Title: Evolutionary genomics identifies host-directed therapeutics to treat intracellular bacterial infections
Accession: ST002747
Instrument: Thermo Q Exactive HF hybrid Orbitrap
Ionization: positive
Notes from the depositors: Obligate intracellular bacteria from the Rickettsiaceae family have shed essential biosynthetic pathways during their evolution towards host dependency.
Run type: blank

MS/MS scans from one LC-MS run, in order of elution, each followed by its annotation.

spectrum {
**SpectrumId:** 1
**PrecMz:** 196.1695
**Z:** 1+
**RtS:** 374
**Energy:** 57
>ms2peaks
55.0180 : 1 "C3H3O+"
55.0545 : 5 "C4H7+"
56.0497 : 1 "C3H6N+"
67.0543 : 5 "C5H7+"
69.0699 : 2 "C5H9+"
70.0652 : 1 "C4H8N+"
79.0543 : 2 "C6H7+"
81.0699 : 4 "C6H9+"
83.0855 : 1 "C6H11+"
84.0444 : 3 "C4H6NO+"
84.0807 : 1 "C5H10N+"
91.0542 : 1 "C7H7+"
93.0699 : 1 "C7H9+"
95.0855 : 4 "C7H11+"
97.0651 : 1 "C6H9O+"
119.0856 : 1 "C9H11+"
161.1325 : 1 "C12H17+"
196.1696 : 100 "C12H22NO+ (precursor)"
}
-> Ion C12H22NO+, likely [M+H]+ of C12H21NO; structure open.
Ranked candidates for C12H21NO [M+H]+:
- 5-[(E)-oct-1-enyl]pyrrolidin-2-one, CCCCCCC=CC1CCC(=O)N1: 0.16
- other: 0.84

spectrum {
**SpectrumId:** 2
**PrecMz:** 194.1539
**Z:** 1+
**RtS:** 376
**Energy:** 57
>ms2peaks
55.0179 : 1 "C3H3O+"
55.0544 : 1 "C4H7+"
56.0497 : 1 "C3H6N+"
67.0544 : 3 "C5H7+"
69.0700 : 1 "C5H9+"
70.0652 : 4 "C4H8N+"
79.0543 : 3 "C6H7+"
81.0700 : 3 "C6H9+"
84.0442 : 1 "C4H6NO+"
84.0807 : 2 "C5H10N+"
91.0540 : 2 "C7H7+"
93.0697 : 3 "C7H9+"
95.0493 : 1 "C6H7O+"
95.0854 : 2 "C7H11+"
98.0598 : 3 "C5H8NO+"
105.0700 : 1 "C8H9+"
176.1435 : 1 "C12H18N+"
194.1540 : 100 "C12H20NO+ (precursor)"
}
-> Ion C12H20NO+, likely [M+H]+ of C12H19NO; structure open.
Ranked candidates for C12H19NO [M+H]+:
- 1-azatricyclo[7.3.1.05,13]tridecan-2-one, O=C1CCC2CCCC3CCCN1C32: 0.15
- 4-methyl-9-azatricyclo[7.3.0.03,5]dodecan-8-one, CC1C2CCC(=O)N3CCCC3CC12: 0.06
- C=CCC1CCCC(=O)N2CCCC12: 0.05
- other: 0.74

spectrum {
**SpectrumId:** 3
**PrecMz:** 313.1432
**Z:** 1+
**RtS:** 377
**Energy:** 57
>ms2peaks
65.0387 : 18 "C5H5+"
91.0543 : 100 "C7H7+"
149.0233 : 25 "C8H5O3+"
}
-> The ion is C19H21O4+.

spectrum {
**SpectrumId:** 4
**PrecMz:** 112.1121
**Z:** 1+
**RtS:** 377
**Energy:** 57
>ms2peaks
55.0545 : 10 "C4H7+"
67.0543 : 25 "C5H7+"
69.0447 : 3
82.0650 : 5 "C5H8N+"
95.0236 : 6
95.0856 : 80 "C7H11+"
112.1120 : 100 "C7H14N+ (precursor)"
}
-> The ion is C7H14N+.

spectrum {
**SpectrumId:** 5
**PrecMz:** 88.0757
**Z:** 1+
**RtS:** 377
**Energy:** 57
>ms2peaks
60.0812 : 6 "C3H10N+"
70.0652 : 24 "C4H8N+"
88.0757 : 100 "C4H10NO+ (precursor)"
}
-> Ion C4H10NO+, likely [M+H]+ of C4H9NO; structure open.
Ranked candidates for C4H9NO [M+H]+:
- 2-(1-Aziridinyl)ethanol, OCCN1CC1: 0.10
- Isobutyramide, CC(C)C(N)=O: 0.06
- Dimethylacetamide, CC(=O)N(C)C: 0.03
- other: 0.81

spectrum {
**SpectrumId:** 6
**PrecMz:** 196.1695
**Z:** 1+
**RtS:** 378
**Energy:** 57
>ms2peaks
55.0179 : 1 "C3H3O+"
55.0545 : 5 "C4H7+"
56.0496 : 1 "C3H6N+"
67.0543 : 5 "C5H7+"
69.0700 : 2 "C5H9+"
70.0651 : 1 "C4H8N+"
79.0542 : 2 "C6H7+"
81.0699 : 5 "C6H9+"
83.0854 : 1 "C6H11+"
84.0445 : 4 "C4H6NO+"
84.0808 : 1 "C5H10N+"
91.0543 : 1 "C7H7+"
93.0701 : 1 "C7H9+"
95.0856 : 4 "C7H11+"
119.0854 : 1 "C9H11+"
161.1318 : 1 "C12H17+"
178.1588 : 1 "C12H20N+"
196.1696 : 100 "C12H22NO+ (precursor)"
}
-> The ion is C12H22NO+.

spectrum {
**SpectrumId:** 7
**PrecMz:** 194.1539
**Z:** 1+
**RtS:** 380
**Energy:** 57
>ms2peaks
55.0181 : 1 "C3H3O+"
55.0544 : 1 "C4H7+"
56.0497 : 1 "C3H6N+"
67.0544 : 3 "C5H7+"
69.0698 : 1 "C5H9+"
70.0652 : 3 "C4H8N+"
79.0542 : 2 "C6H7+"
81.0698 : 3 "C6H9+"
84.0443 : 2 "C4H6NO+"
84.0807 : 2 "C5H10N+"
91.0542 : 2 "C7H7+"
93.0697 : 2 "C7H9+"
95.0490 : 1 "C6H7O+"
95.0854 : 2 "C7H11+"
98.0601 : 2 "C5H8NO+"
107.0854 : 1 "C8H11+"
138.0912 : 1 "C8H12NO+"
194.1539 : 100 "C12H20NO+ (precursor)"
}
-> Ion C12H20NO+, likely [M+H]+ of C12H19NO; structure open.
Ranked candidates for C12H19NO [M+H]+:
- 1-azatricyclo[7.3.1.05,13]tridecan-2-one, O=C1CCC2CCCC3CCCN1C32: 0.15
- 4-methyl-9-azatricyclo[7.3.0.03,5]dodecan-8-one, CC1C2CCC(=O)N3CCCC3CC12: 0.06
- C=CCC1CCCC(=O)N2CCCC12: 0.05
- other: 0.74

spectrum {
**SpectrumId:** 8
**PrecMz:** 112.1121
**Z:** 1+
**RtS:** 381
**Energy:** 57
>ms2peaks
55.0545 : 9 "C4H7+"
67.0543 : 33 "C5H7+"
93.0700 : 7
95.0242 : 14
95.0856 : 94 "C7H11+"
112.1122 : 100 "C7H14N+ (precursor)"
}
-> The ion is C7H14N+.

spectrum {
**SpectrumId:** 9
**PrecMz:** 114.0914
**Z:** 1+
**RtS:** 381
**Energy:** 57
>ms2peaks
55.0545 : 6 "C4H7+"
69.0699 : 7 "C5H9+"
79.0543 : 11 "C6H7+"
96.0810 : 6 "C6H10N+"
97.1010 : 4
99.1294 : 3
104.9053 : 4
114.0914 : 100 "C6H12NO+ (precursor)"
}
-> The ion is C6H12NO+.

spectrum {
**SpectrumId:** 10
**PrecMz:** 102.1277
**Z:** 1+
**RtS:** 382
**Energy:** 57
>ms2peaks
58.0654 : 13 "C3H8N+"
60.0443 : 2
60.0810 : 7 "C3H10N+"
72.0808 : 4 "C4H10N+"
72.9935 : 2
74.0600 : 4
74.0965 : 17 "C4H12N+"
102.1278 : 100 "C6H16N+ (precursor)"
}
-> The ion is C6H16N+.

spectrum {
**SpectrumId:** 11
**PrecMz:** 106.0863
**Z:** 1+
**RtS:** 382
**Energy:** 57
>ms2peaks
51.9054 : 4
70.0652 : 72 "C4H8N+"
88.0757 : 100 "C4H10NO+"
98.0196 : 5
106.0863 : 73 "C4H12NO2+ (precursor)"
}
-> The ion is C4H12NO2+.
Ranked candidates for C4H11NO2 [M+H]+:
- Diethanolamine, OCCNCCO: 0.13
- 1-amino-2-methylpropane-1,2-diol, CC(C)(O)C(N)O: 0.11
- 1-[hydroxy(methyl)amino]propan-2-ol, CC(O)CN(C)O: 0.07
- 1-aminobutane-1,3-diol, CC(O)CC(N)O: 0.06
- Threoninol, CC(O)C(N)CO: 0.04
- other: 0.59

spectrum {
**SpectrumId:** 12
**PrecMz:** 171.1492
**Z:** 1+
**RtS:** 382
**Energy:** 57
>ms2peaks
55.0545 : 39 "C4H7+"
72.0445 : 100 "C3H6NO+"
83.0857 : 15 "C6H11+"
89.0710 : 61 "C3H9N2O+"
153.0676 : 6
160.9295 : 5
171.1494 : 89 "C9H19N2O+ (precursor)"
}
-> Ion C9H19N2O+, likely [M+H]+ of C9H18N2O; structure open.
Ranked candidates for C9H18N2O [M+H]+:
- 3-Cyclohexyl-1,1-dimethylurea, CN(C)C(=O)NC1CCCCC1: 0.28
- other: 0.72

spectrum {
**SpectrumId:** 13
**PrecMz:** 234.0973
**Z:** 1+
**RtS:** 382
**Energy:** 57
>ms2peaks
58.0386 : 5
73.0285 : 100 "C3H5O2+"
188.0920 : 32 "C8H14NO4+"
191.9138 : 6
234.0965 : 33 "C9H16NO6+ (precursor)"
}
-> The ion is C9H16NO6+.

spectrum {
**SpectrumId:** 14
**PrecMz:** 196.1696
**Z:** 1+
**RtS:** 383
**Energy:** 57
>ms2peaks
53.0387 : 1 "C4H5+"
55.0181 : 1 "C3H3O+"
55.0545 : 5 "C4H7+"
56.0497 : 1 "C3H6N+"
67.0544 : 5 "C5H7+"
69.0701 : 2 "C5H9+"
70.0651 : 1 "C4H8N+"
79.0542 : 2 "C6H7+"
81.0700 : 5 "C6H9+"
83.0855 : 1 "C6H11+"
84.0445 : 3 "C4H6NO+"
84.0808 : 1 "C5H10N+"
91.0541 : 1 "C7H7+"
93.0697 : 1 "C7H9+"
95.0856 : 3 "C7H11+"
97.0648 : 1 "C6H9O+"
133.1012 : 1 "C10H13+"
196.1696 : 100 "C12H22NO+ (precursor)"
}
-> Ion C12H22NO+, likely [M+H]+ of C12H21NO; structure open.
Ranked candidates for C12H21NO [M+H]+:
- 5-[(E)-oct-1-enyl]pyrrolidin-2-one, CCCCCCC=CC1CCC(=O)N1: 0.16
- other: 0.84

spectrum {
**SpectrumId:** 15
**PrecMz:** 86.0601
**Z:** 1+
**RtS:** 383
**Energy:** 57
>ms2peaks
56.0497 : 9 "C3H6N+"
58.0654 : 28 "C3H8N+"
69.0699 : 13
75.8956 : 5
86.0601 : 100 "C4H8NO+ (precursor)"
}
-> The ion is C4H8NO+.

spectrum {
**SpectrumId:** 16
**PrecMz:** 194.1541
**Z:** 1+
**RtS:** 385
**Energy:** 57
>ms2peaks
55.0544 : 2 "C4H7+"
56.0496 : 2 "C3H6N+"
67.0542 : 4 "C5H7+"
70.0652 : 3 "C4H8N+"
79.0541 : 3 "C6H7+"
81.0700 : 3 "C6H9+"
84.0443 : 2 "C4H6NO+"
84.0808 : 2 "C5H10N+"
91.0539 : 1 "C7H7+"
93.0699 : 2 "C7H9+"
95.0490 : 1 "C6H7O+"
95.0856 : 2 "C7H11+"
96.0807 : 1 "C6H10N+"
98.0601 : 2 "C5H8NO+"
105.0704 : 1 "C8H9+"
110.0965 : 1 "C7H12N+"
138.0917 : 1 "C8H12NO+"
194.1540 : 100 "C12H20NO+ (precursor)"
}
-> Ion C12H20NO+, likely [M+H]+ of C12H19NO; structure open.
Ranked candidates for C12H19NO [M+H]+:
- 1-azatricyclo[7.3.1.05,13]tridecan-2-one, O=C1CCC2CCCC3CCCN1C32: 0.15
- 4-methyl-9-azatricyclo[7.3.0.03,5]dodecan-8-one, CC1C2CCC(=O)N3CCCC3CC12: 0.06
- C=CCC1CCCC(=O)N2CCCC12: 0.05
- other: 0.74

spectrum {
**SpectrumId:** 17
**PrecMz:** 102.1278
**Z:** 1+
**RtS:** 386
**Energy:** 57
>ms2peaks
58.0653 : 13 "C3H8N+"
60.0810 : 5 "C3H10N+"
72.0808 : 5 "C4H10N+"
74.0966 : 15 "C4H12N+"
77.9155 : 2
102.1277 : 100 "C6H16N+ (precursor)"
}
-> The ion is C6H16N+.

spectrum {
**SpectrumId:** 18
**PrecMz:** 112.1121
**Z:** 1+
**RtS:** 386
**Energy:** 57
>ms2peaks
55.0546 : 10 "C4H7+"
57.0578 : 5
62.0489 : 4
67.0543 : 28 "C5H7+"
93.0700 : 8
95.0239 : 10
95.0855 : 88 "C7H11+"
112.1121 : 100 "C7H14N+ (precursor)"
}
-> The ion is C7H14N+.

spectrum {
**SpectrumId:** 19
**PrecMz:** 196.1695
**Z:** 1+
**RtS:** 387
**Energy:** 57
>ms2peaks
55.0181 : 1 "C3H3O+"
55.0544 : 5 "C4H7+"
56.0496 : 1 "C3H6N+"
67.0543 : 5 "C5H7+"
69.0700 : 2 "C5H9+"
70.0650 : 1 "C4H8N+"
79.0542 : 2 "C6H7+"
81.0699 : 5 "C6H9+"
83.0854 : 1 "C6H11+"
84.0444 : 3 "C4H6NO+"
84.0807 : 1 "C5H10N+"
91.0542 : 1 "C7H7+"
93.0696 : 1 "C7H9+"
95.0856 : 4 "C7H11+"
119.0856 : 1 "C9H11+"
133.1009 : 1 "C10H13+"
178.1591 : 1 "C12H20N+"
196.1695 : 100 "C12H22NO+ (precursor)"
}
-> The ion is C12H22NO+.

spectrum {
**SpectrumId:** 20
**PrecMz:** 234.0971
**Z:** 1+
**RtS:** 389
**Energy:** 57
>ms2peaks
67.0478 : 8
70.9763 : 7
73.0285 : 100 "C3H5O2+"
100.1126 : 6 "C6H14N+"
188.0913 : 24 "C8H14NO4+"
234.0970 : 36 "C9H16NO6+ (precursor)"
}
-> The ion is C9H16NO6+.

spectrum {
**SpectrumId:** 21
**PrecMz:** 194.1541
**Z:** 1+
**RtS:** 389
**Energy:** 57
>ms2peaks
55.0179 : 1 "C3H3O+"
55.0544 : 2 "C4H7+"
56.0496 : 1 "C3H6N+"
67.0543 : 4 "C5H7+"
70.0652 : 3 "C4H8N+"
79.0543 : 3 "C6H7+"
81.0702 : 3 "C6H9+"
84.0443 : 2 "C4H6NO+"
84.0807 : 2 "C5H10N+"
91.0542 : 2 "C7H7+"
93.0696 : 2 "C7H9+"
95.0491 : 1 "C6H7O+"
95.0854 : 1 "C7H11+"
98.0598 : 2 "C5H8NO+"
109.0648 : 1 "C7H9O+"
110.0969 : 1 "C7H12N+"
138.0908 : 1 "C8H12NO+"
194.1540 : 100 "C12H20NO+ (precursor)"
}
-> Ion C12H20NO+, likely [M+H]+ of C12H19NO; structure open.
Ranked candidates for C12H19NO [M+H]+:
- 1-azatricyclo[7.3.1.05,13]tridecan-2-one, O=C1CCC2CCCC3CCCN1C32: 0.15
- 4-methyl-9-azatricyclo[7.3.0.03,5]dodecan-8-one, CC1C2CCC(=O)N3CCCC3CC12: 0.06
- C=CCC1CCCC(=O)N2CCCC12: 0.05
- other: 0.74

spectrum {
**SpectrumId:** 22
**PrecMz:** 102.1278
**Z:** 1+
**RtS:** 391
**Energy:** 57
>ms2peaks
58.0653 : 15 "C3H8N+"
60.0809 : 8 "C3H10N+"
72.0808 : 3 "C4H10N+"
74.0602 : 4
74.0966 : 18 "C4H12N+"
102.1278 : 100 "C6H16N+ (precursor)"
}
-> Ion C6H16N+, likely [M+H]+ of C6H15N; structure open. Likely class: Organonitrogen compounds.
Ranked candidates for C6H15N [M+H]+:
- Triethylamine, CCN(CC)CC: 0.34
- hexylamine, CCCCCCN: 0.21
- other: 0.45

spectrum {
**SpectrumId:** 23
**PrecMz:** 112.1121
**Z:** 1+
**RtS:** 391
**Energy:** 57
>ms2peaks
55.0546 : 8 "C4H7+"
67.0544 : 22 "C5H7+"
95.0242 : 14
95.0856 : 77 "C7H11+"
112.1122 : 100 "C7H14N+ (precursor)"
}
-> The ion is C7H14N+.

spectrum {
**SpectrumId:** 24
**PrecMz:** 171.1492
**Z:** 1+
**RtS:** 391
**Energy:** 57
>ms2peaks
55.0545 : 32 "C4H7+"
69.0887 : 5
72.0445 : 100 "C3H6NO+"
83.0855 : 19 "C6H11+"
89.0710 : 60 "C3H9N2O+"
103.9730 : 5
104.9020 : 6
117.9407 : 5
171.1497 : 83 "C9H19N2O+ (precursor)"
}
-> Ion C9H19N2O+, likely [M+H]+ of C9H18N2O; structure open.
Ranked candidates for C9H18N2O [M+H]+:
- 3-Cyclohexyl-1,1-dimethylurea, CN(C)C(=O)NC1CCCCC1: 0.27
- other: 0.73

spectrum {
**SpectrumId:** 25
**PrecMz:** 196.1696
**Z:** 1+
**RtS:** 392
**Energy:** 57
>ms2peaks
55.0180 : 1 "C3H3O+"
55.0545 : 5 "C4H7+"
56.0496 : 1 "C3H6N+"
67.0543 : 5 "C5H7+"
69.0700 : 2 "C5H9+"
70.0653 : 2 "C4H8N+"
79.0543 : 3 "C6H7+"
81.0701 : 5 "C6H9+"
83.0854 : 1 "C6H11+"
84.0445 : 3 "C4H6NO+"
84.0807 : 1 "C5H10N+"
91.0542 : 1 "C7H7+"
93.0699 : 1 "C7H9+"
95.0858 : 4 "C7H11+"
97.0649 : 1 "C6H9O+"
119.0854 : 1 "C9H11+"
133.1016 : 1 "C10H13+"
196.1697 : 100 "C12H22NO+ (precursor)"
}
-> Ion C12H22NO+, likely [M+H]+ of C12H21NO; structure open.
Ranked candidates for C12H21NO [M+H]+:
- 5-[(E)-oct-1-enyl]pyrrolidin-2-one, CCCCCCC=CC1CCC(=O)N1: 0.16
- other: 0.84

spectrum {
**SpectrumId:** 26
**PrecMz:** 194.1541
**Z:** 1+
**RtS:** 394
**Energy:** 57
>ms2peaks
55.0180 : 1 "C3H3O+"
55.0545 : 1 "C4H7+"
56.0496 : 1 "C3H6N+"
67.0543 : 4 "C5H7+"
69.0700 : 1 "C5H9+"
70.0652 : 4 "C4H8N+"
79.0541 : 3 "C6H7+"
81.0698 : 4 "C6H9+"
82.0650 : 1 "C5H8N+"
84.0443 : 2 "C4H6NO+"
84.0806 : 2 "C5H10N+"
91.0542 : 2 "C7H7+"
93.0698 : 2 "C7H9+"
95.0492 : 1 "C6H7O+"
95.0856 : 1 "C7H11+"
96.0807 : 1 "C6H10N+"
98.0600 : 2 "C5H8NO+"
194.1539 : 100 "C12H20NO+ (precursor)"
}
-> Ion C12H20NO+, likely [M+H]+ of C12H19NO; structure open.
Ranked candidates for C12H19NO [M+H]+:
- 1-azatricyclo[7.3.1.05,13]tridecan-2-one, O=C1CCC2CCCC3CCCN1C32: 0.15
- 4-methyl-9-azatricyclo[7.3.0.03,5]dodecan-8-one, CC1C2CCC(=O)N3CCCC3CC12: 0.06
- C=CCC1CCCC(=O)N2CCCC12: 0.05
- other: 0.74

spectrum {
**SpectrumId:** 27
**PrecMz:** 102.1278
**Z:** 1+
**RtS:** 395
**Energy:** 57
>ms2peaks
58.0653 : 14 "C3H8N+"
60.0808 : 5 "C3H10N+"
67.8947 : 2
72.0807 : 4 "C4H10N+"
74.0965 : 13 "C4H12N+"
102.1277 : 100 "C6H16N+ (precursor)"
}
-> The ion is C6H16N+.

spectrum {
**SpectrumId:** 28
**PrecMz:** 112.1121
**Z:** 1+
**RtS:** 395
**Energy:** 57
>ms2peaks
57.8924 : 7
67.0545 : 33 "C5H7+"
93.9840 : 6
95.0238 : 14
95.0856 : 92 "C7H11+"
112.1120 : 100 "C7H14N+ (precursor)"
}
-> The ion is C7H14N+.

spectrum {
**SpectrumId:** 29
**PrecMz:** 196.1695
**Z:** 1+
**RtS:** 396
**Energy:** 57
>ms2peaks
53.0389 : 1 "C4H5+"
55.0182 : 1 "C3H3O+"
55.0545 : 6 "C4H7+"
56.0496 : 1 "C3H6N+"
67.0544 : 6 "C5H7+"
69.0700 : 2 "C5H9+"
70.0652 : 1 "C4H8N+"
79.0543 : 2 "C6H7+"
81.0699 : 5 "C6H9+"
83.0856 : 1 "C6H11+"
84.0444 : 4 "C4H6NO+"
84.0807 : 1 "C5H10N+"
91.0543 : 1 "C7H7+"
93.0698 : 1 "C7H9+"
95.0856 : 4 "C7H11+"
97.0647 : 1 "C6H9O+"
119.0858 : 1 "C9H11+"
196.1696 : 100 "C12H22NO+ (precursor)"
}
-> Ion C12H22NO+, likely [M+H]+ of C12H21NO; structure open.
Ranked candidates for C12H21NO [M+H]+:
- 5-[(E)-oct-1-enyl]pyrrolidin-2-one, CCCCCCC=CC1CCC(=O)N1: 0.17
- other: 0.83
